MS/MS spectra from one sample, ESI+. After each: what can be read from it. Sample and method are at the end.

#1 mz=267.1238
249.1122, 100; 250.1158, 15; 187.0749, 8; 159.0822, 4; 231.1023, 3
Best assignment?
Ion C14H19O5+, likely [M+H]+ of C14H18O5; structure open. It comes off at 175 s.
Annotated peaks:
249.1122 = C14H17O4+
187.0749 = C12H11O2+
159.0822 = C11H11O+

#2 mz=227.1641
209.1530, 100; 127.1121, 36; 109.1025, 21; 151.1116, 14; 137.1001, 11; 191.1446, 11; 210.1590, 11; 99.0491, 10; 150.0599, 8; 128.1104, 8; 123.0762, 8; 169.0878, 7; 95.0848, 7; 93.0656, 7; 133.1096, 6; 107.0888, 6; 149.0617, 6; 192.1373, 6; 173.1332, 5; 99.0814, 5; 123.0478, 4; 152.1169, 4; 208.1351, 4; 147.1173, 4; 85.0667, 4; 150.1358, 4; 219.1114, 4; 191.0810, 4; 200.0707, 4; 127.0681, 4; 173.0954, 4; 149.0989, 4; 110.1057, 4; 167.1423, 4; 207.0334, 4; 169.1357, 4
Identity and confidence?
Composition C13H23O3+; not identified further. It comes off at 175 s.
Annotated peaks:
209.1530 = C13H21O2+
191.1446 = C13H19O+
173.1332 = C13H17+
169.0878 = C9H13O3+
151.1116 = C10H15O+
147.1173 = C11H15+
127.1121 = C8H15O+
109.1025 = C8H13+
99.0814 = C6H11O+
95.0848 = C7H11+

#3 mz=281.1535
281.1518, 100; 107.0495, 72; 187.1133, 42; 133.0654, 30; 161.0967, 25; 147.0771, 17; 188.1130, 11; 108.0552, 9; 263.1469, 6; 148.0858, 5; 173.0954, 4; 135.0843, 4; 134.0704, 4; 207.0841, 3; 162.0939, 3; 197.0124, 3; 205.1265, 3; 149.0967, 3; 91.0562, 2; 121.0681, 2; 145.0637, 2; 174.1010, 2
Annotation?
Composition C19H21O2+; not identified further. It comes off at 210 s.
Annotated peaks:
281.1518 = C19H21O2+ precursor
187.1133 = C13H15O+
173.0954 = C12H13O+
161.0967 = C11H13O+
133.0654 = C9H9O+
107.0495 = C7H7O+

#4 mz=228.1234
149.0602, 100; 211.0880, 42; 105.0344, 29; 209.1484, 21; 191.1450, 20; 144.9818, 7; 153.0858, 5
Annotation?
Composition C11H18NO4+; not identified further. Another ion of the same compound would help confirm this. It comes off at 229 s.
Annotated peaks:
149.0602 = C9H9O2+
105.0344 = C7H5O+

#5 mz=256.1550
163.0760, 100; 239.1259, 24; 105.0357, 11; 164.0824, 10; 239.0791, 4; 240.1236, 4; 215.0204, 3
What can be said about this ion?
Ion C13H22NO4+, likely [M+NH4]+ of C13H18O4; structure open. Class: Benzene and substituted derivatives. It comes off at 244 s.
Annotated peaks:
239.1259 = C13H19O4+
163.0760 = C10H11O2+

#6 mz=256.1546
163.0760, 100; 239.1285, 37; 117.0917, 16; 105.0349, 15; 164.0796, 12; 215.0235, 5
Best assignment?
Ion C13H22NO4+, likely [M+NH4]+ of C13H18O4; structure open. Class: Benzene and substituted derivatives. It comes off at 248 s.
Annotated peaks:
239.1285 = C13H19O4+
163.0760 = C10H11O2+
117.0917 = C6H13O2+
105.0349 = C7H5O+
Possible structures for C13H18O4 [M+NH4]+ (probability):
0.28 1-(2-hydroxypropoxy)propan-2-yl benzoate, CC(O)COCC(C)OC(=O)c1ccccc1
0.09 1-(1-hydroxypropan-2-yloxy)propan-2-yl benzoate, CC(CO)OCC(C)OC(=O)c1ccccc1
0.07 2-(2-hydroxypropoxy)propyl benzoate, CC(O)COC(C)COC(=O)c1ccccc1
0.03 2-(1-hydroxypropan-2-yloxy)propyl benzoate, CC(CO)OC(C)COC(=O)c1ccccc1
0.53 something else

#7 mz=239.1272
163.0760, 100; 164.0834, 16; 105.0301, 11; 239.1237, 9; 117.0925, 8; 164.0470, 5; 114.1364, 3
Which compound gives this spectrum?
Ion C13H19O4+, likely [M+H]+ of C13H18O4; structure open. Class: Benzene and substituted derivatives. It comes off at 275 s.
Annotated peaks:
163.0760 = C10H11O2+
117.0925 = C6H13O2+
Possible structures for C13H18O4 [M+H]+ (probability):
0.30 1-(2-hydroxypropoxy)propan-2-yl benzoate, CC(O)COCC(C)OC(=O)c1ccccc1
0.12 3-(3-hydroxypropoxy)propyl benzoate, O=C(OCCCOCCCO)c1ccccc1
0.06 2-(2-hydroxypropoxy)propyl benzoate, CC(O)COC(C)COC(=O)c1ccccc1
0.06 1-(1-hydroxypropan-2-yloxy)propan-2-yl benzoate, CC(CO)OCC(C)OC(=O)c1ccccc1
0.03 2-(1-hydroxypropan-2-yloxy)propyl benzoate, CC(CO)OC(C)COC(=O)c1ccccc1
0.43 something else

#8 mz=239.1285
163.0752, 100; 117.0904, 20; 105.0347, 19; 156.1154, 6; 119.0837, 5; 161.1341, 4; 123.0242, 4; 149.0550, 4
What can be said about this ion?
Ion C13H19O4+, likely [M+H]+ of C13H18O4; structure open. Class: Benzene and substituted derivatives. It comes off at 287 s.
Annotated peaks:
163.0752 = C10H11O2+
161.1341 = C12H17+
117.0904 = C6H13O2+
105.0347 = C7H5O+

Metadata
Species: Homo sapiens
Instrument: maXis
Clinical group: deceased
Treatment: decomposition of donor body outdoors
Material: skin swab
Method: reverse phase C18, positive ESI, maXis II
Extract: 80% methanol
Title: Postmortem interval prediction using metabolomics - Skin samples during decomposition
